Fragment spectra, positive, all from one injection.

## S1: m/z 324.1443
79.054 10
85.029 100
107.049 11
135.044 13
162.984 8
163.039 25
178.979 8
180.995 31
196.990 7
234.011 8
Fragments: 163.039 C9H7O3+, 135.044 C8H7O2+, 85.029 C4H5O2+. Composition C16H22NO6+; not identified further. Estimated probability 0.94. CE 60.

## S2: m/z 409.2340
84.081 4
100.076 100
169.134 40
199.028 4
C21H33N2O6+ fits the precursor and fragments; [M+H]+ of C21H32N2O6. Structure not assigned. CE 40.

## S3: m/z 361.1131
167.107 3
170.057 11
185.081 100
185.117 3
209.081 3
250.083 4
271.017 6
C15H21O10+; most likely C15H20O10 as [M+H]+. No structure assigned. Class: Organooxygen compounds. Estimated probability 0.93. CE 15.

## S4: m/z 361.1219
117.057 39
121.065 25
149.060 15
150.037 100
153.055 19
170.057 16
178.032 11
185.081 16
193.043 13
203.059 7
C18H21N2O4S+; most likely C18H20N2O4S as [M+H]+. No structure assigned. Class: Benzothiazepines. Estimated probability 0.90. CE 40.

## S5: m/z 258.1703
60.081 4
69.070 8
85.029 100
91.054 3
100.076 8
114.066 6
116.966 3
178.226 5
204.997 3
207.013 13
Peaks explained: 100.076 C5H10NO+, 85.029 C4H5O2+, 69.070 C5H9+. Composition C13H24NO4+; not identified further. Class: Fatty Acyls. Estimated probability 1.00. CE 50.

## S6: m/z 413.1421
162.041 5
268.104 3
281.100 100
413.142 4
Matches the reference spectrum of N6-Threonylcarbamoyladenosine. Formula C15H20N6O8, ion [M+H]+, structure C(=O)(O)C(NC(=O)Nc1ncnc2c1ncn2C1OC(CO)C(O)C1O)C(C)O. Compound class: Nucleosides, nucleotides, and analogues > Purine nucleosides. CE 15.

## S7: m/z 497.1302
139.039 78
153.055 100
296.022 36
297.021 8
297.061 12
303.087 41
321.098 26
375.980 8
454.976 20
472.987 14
Assigned ions: 303.087 C16H15O6+, 153.055 C8H9O3+, 139.039 C7H7O3+. C22H25O13+; most likely C22H24O13 as [M+H]+. No structure assigned. Class: Flavonoids. Estimated probability 0.97. CE 20.

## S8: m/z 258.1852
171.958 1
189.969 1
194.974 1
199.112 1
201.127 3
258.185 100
Composition C17H24NO+; not identified further. Estimated probability 1.00. CE 25.

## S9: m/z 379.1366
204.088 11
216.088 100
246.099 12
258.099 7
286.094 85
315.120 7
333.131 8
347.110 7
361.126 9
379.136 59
C15H19N6O6+; most likely C15H18N6O6 as [M+H]+. No structure assigned. Estimated probability 0.91. CE 25.
Candidates for C15H18N6O6 [M+H]+, with the chance of each: COC(=O)NC(C(=O)O)C(O)Cc1c(C)nc2n(C)c3nc[nH]c3c(=O)n12 (in silico), p=22%; not listed, p=78%

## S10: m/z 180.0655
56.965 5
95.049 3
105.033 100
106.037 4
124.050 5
Composition C9H10NO3+; not identified further. Class: Benzene and substituted derivatives. Estimated probability 1.00. CE 25.

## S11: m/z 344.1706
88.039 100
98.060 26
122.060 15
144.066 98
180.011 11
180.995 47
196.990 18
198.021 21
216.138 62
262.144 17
C16H26NO7+; most likely C16H25NO7 as [M+H]+. No structure assigned. Class: Carboxylic acids and derivatives. Estimated probability 0.95. CE 50.

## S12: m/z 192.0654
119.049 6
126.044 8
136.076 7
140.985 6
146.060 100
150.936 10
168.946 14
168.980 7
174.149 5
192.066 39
Composition C10H10NO3+; not identified further. Estimated probability 0.99. CE 20.

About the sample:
Source given for the study: Homo sapiens
Dataset: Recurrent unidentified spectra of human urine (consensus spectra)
